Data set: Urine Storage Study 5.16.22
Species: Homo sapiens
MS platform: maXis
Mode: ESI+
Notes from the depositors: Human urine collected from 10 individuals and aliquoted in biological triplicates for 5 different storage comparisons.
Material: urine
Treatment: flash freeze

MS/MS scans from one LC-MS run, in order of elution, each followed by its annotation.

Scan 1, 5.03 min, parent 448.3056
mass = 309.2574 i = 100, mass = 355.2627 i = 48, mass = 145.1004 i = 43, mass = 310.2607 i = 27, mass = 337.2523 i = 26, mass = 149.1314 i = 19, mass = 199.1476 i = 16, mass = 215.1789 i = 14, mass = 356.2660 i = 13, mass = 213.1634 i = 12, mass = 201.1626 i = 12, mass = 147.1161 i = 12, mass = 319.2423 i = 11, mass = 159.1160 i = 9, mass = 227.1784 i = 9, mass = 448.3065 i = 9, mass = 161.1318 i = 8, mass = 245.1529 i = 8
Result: Composition C26H42NO5+; not identified further. Confidence 1.00.
Peaks:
145.1004 C11H13+
147.1161 C11H15+
149.1314 C11H17+
159.1160 C12H15+
161.1318 C12H17+
199.1476 C15H19+
201.1626 C15H21+
213.1634 C16H21+
215.1789 C16H23+
227.1784 C17H23+
245.1529 C16H21O2+
309.2574 C23H33+ (C3H9NO5 lost)
337.2523 C24H33O+ (C2H9NO4 lost)
355.2627 C24H35O2+ (C2H7NO3 lost)
448.3065 precursor

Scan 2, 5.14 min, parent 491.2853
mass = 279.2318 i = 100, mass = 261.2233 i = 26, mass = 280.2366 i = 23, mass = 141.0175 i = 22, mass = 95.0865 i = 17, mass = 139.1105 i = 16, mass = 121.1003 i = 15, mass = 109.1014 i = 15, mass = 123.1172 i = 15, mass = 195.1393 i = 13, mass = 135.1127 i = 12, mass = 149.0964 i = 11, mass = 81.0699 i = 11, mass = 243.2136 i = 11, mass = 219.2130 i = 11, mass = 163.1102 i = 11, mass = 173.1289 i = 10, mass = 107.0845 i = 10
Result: C24H43O10+; most likely C24H42O10 as [M+H]+. No structure assigned. Confidence 0.92.
Chance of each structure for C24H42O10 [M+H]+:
12-Hydroxy-13-O-glucuronoside-octadec-9Z-enoate, CCCCCC(O)C(CC=CCCCCCCCC(=O)O)OC1OC(C(=O)O)C(O)C(O)C1O (10%)
12-O-Glucuronoside-13-hydroxyoctadec-9Z-enoate, CCCCCC(OC1OC(C(=O)O)C(O)C(O)C1O)C(O)CC=CCCCCCCCC(=O)O (10%)
9-Hydroxy-10-O-glucuronoside-12Z-octadecenoate, CCCCCC=CCC(OC1OC(C(=O)O)C(O)C(O)C1O)C(O)CCCCCCCC(=O)O (9%)
10-Hydroxy-octadec-12Z-enoate-9-glucuronide, CCCCCC=CCC(O)C(CCCCCCCC(=O)O)OC1OC(C(=O)O)C(O)C(O)C1O (4%)
something else (67%)
Peaks:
81.0699 C6H9+
107.0845 C8H11+
109.1014 C8H13+
121.1003 C9H13+
139.1105 C9H15O+
141.0175 C6H5O4+
163.1102 C11H15O+
279.2318 C18H31O2+

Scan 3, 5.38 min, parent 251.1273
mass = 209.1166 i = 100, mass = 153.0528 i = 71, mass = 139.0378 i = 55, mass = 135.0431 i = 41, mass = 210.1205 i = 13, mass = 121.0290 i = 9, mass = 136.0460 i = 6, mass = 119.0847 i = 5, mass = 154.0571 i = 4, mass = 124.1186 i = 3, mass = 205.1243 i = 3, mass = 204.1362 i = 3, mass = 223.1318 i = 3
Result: C14H19O4+; most likely C14H18O4 as [M+H]+. No structure assigned. Confidence 0.79.
Peaks:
119.0847 C9H11+ (C5H8O4 lost)
135.0431 C8H7O2+ (C6H12O2 lost)
139.0378 C7H7O3+ (C7H12O lost)
153.0528 C8H9O3+ (C6H10O lost)
209.1166 C12H17O3+ (C2H2O lost)

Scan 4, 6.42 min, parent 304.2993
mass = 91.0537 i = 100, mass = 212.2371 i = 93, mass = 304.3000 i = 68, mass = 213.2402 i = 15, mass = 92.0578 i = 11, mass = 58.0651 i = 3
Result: [M]+ of C21H38N: Benzododecinium, CCCCCCCCCCCC[N+](C)(C)Cc1ccccc1, or an isomer much like it. Class: Benzene and substituted derivatives. Confidence 0.96.
Chance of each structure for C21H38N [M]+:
Benzododecinium, CCCCCCCCCCCC[N+](C)(C)Cc1ccccc1 (96%)
something else (4%)
Peaks:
91.0537 C7H7+
212.2371 C14H30N+ (C7H8 lost)
304.3000 precursor

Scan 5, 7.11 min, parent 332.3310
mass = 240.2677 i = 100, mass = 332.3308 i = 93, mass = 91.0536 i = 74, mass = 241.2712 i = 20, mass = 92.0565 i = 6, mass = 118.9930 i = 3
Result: [M]+ of C23H42N: Benzyl-dimethyl-tetradecylammonium, CCCCCCCCCCCCCC[N+](C)(C)Cc1ccccc1, or an isomer much like it. Confidence 0.97.
Chance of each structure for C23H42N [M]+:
Benzyl-dimethyl-tetradecylammonium, CCCCCCCCCCCCCC[N+](C)(C)Cc1ccccc1 (97%)
something else (3%)
Peaks:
91.0536 C7H7+
240.2677 C16H34N+ (C7H8 lost)
332.3308 precursor

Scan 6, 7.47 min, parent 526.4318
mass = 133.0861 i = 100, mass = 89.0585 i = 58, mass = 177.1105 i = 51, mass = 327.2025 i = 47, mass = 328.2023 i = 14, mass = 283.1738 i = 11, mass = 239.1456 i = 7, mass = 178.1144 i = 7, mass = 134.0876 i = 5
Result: C27H60NO8+; most likely C27H56O8 as [M+NH4]+. No structure assigned. Confidence 0.97.
Chance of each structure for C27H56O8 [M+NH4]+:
CCCCCCCCCCCCCOCCOCCOCCOCCOCCOCCOCCO (19%)
CCCCCCCCCCCC(C)OCCOCCOCCOCCOCCOCCOCCO (in silico) (10%)
something else (71%)
Peaks:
283.1738 C12H27O7+

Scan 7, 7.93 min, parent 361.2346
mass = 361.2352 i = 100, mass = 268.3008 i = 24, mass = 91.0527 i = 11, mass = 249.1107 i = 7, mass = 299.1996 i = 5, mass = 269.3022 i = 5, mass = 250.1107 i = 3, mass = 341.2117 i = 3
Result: Not annotated.

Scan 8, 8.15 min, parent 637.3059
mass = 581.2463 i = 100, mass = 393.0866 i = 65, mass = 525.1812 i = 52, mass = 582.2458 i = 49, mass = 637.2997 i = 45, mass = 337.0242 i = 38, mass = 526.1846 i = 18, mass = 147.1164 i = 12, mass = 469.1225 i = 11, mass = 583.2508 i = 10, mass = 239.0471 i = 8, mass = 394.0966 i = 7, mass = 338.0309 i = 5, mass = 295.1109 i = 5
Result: No confident match or formula.

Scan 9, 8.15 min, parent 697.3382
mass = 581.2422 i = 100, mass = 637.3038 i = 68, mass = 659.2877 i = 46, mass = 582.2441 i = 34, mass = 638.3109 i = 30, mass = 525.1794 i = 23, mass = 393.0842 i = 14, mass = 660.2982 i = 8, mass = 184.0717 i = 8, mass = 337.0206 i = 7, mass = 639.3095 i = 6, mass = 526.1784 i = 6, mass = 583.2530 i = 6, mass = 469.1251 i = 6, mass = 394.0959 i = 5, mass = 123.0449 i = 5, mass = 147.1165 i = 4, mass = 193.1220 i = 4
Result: Unknown.

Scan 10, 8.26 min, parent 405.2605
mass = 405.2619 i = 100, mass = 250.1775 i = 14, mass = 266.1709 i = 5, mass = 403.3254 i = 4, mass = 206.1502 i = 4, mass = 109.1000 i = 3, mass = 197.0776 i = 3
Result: Unassigned.

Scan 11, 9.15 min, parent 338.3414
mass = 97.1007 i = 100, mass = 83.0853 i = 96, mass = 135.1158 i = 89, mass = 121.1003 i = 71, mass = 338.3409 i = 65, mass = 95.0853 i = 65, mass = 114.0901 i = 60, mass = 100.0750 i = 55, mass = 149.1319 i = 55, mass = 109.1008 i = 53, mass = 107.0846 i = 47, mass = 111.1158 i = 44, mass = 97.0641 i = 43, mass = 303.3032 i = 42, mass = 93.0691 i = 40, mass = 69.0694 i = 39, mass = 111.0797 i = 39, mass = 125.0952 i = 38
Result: Composition C22H44NO+; not identified further. Confidence 1.00.
Peaks:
69.0694 C5H9+
83.0853 C6H11+
93.0691 C7H9+
95.0853 C7H11+
97.0641 C6H9O+
97.1007 C7H13+
100.0750 C5H10NO+
107.0846 C8H11+
109.1008 C8H13+
111.0797 C7H11O+
111.1158 C8H15+
114.0901 C6H12NO+
121.1003 C9H13+
125.0952 C8H13O+
135.1158 C10H15+
149.1319 C11H17+ (C11H27NO lost)
303.3032 C22H39+ (H2O + NH3 lost)
338.3409 precursor
